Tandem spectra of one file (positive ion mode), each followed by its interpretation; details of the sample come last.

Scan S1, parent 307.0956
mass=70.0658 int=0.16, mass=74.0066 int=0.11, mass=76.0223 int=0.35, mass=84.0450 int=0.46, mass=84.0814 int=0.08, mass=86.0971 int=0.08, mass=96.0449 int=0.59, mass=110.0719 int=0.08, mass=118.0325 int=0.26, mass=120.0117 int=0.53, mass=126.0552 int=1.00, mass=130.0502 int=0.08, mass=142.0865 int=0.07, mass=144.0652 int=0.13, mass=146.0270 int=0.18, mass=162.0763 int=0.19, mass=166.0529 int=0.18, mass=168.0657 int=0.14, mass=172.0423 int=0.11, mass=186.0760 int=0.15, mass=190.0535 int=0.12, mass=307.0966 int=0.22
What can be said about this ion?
Ion formula probably C11H19N2O6S+. (p = 0.76). RT 7.1 min.
Fragment ions: 307.0966: precursor; 190.0535: C7H12NO3S+; 186.0760: C8H12NO4+; 172.0423: C7H10NO2S+; 168.0657: C8H10NO3+; 162.0763: C6H12NO4+; 146.0270: C5H8NO2S+; 144.0652: C6H10NO3+; 142.0865: C7H12NO2+; 130.0502: C5H8NO3+; 126.0552: C6H8NO2+; 120.0117: C3H6NO2S+; 118.0325: C4H8NOS+; 96.0449: C5H6NO+; 86.0971: C5H12N+; 84.0814: C5H10N+; 84.0450: C4H6NO+; 76.0223: C2H6NS+; 74.0066: C2H4NS+; 70.0658: C4H8N+

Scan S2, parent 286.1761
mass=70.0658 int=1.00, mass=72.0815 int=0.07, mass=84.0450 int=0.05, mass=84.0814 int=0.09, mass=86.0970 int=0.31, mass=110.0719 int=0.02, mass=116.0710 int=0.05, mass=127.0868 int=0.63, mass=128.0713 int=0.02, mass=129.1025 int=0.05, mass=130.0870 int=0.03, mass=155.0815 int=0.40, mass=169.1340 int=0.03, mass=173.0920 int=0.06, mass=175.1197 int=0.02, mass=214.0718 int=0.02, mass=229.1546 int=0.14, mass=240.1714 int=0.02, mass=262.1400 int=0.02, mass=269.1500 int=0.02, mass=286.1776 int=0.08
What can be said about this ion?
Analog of diprotin A (CCC(C)C(N)C(=O)N1CCCC1C(=O)NC(C(=O)O)C(C)CC); mass difference -56.0626, -C4H8. Ion C13H24N3O4+, neutral C13H23N3O4. The formula is firmer than the structure. RT 7.1 min.
Fragment ions: 286.1776: precursor; 229.1546: C11H21N2O3+ loss of C2H3NO; 173.0920: C7H13N2O3+; 155.0815: C7H11N2O2+; 129.1025: C6H13N2O+; 127.0868: C6H11N2O+; 116.0710: C5H10NO2+; 86.0970: C5H12N+; 84.0814: C5H10N+; 84.0450: C4H6NO+; 72.0815: C4H10N+; 70.0658: C4H8N+

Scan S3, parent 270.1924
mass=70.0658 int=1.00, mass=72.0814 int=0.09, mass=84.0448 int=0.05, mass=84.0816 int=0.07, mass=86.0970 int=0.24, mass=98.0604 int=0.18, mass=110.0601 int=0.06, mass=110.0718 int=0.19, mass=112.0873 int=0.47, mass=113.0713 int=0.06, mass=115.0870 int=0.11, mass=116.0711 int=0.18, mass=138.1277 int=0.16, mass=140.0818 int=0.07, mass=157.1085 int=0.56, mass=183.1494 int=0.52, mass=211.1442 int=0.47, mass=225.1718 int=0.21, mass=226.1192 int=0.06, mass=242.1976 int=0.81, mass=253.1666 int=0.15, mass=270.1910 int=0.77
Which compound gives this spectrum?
Not annotated. RT 6.9 min.

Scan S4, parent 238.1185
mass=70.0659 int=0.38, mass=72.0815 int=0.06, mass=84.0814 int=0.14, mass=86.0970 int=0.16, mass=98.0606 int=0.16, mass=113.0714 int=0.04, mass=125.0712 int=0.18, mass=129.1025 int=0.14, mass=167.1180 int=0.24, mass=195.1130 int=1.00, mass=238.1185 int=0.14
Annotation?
The ion is C11H16N3O3+. (p = 0.91). RT 6.9 min.
Fragment ions: 238.1185: precursor; 195.1130: C10H15N2O2+ loss of HNCO; 167.1180: C9H15N2O+ loss of C2HNO2; 129.1025: C6H13N2O+; 125.0712: C6H9N2O+; 98.0606: C5H8NO+; 86.0970: C5H12N+; 84.0814: C5H10N+; 72.0815: C4H10N+; 70.0659: C4H8N+

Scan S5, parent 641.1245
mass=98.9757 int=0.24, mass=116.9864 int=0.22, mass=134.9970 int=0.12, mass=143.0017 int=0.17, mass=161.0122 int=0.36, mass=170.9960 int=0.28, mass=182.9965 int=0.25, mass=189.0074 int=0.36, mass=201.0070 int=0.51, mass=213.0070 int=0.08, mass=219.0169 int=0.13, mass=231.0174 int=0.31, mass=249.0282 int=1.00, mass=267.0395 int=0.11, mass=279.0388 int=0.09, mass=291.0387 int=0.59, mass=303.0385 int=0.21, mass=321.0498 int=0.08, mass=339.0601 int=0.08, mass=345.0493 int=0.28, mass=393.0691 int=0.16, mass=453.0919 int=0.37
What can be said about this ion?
Unknown. RT 6.9 min.

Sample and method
Source: Streptomyces clavuligerus
Mass spectrometer: Q Exactive
Genotype: nocE overexpression
Extract: methanol
Dataset: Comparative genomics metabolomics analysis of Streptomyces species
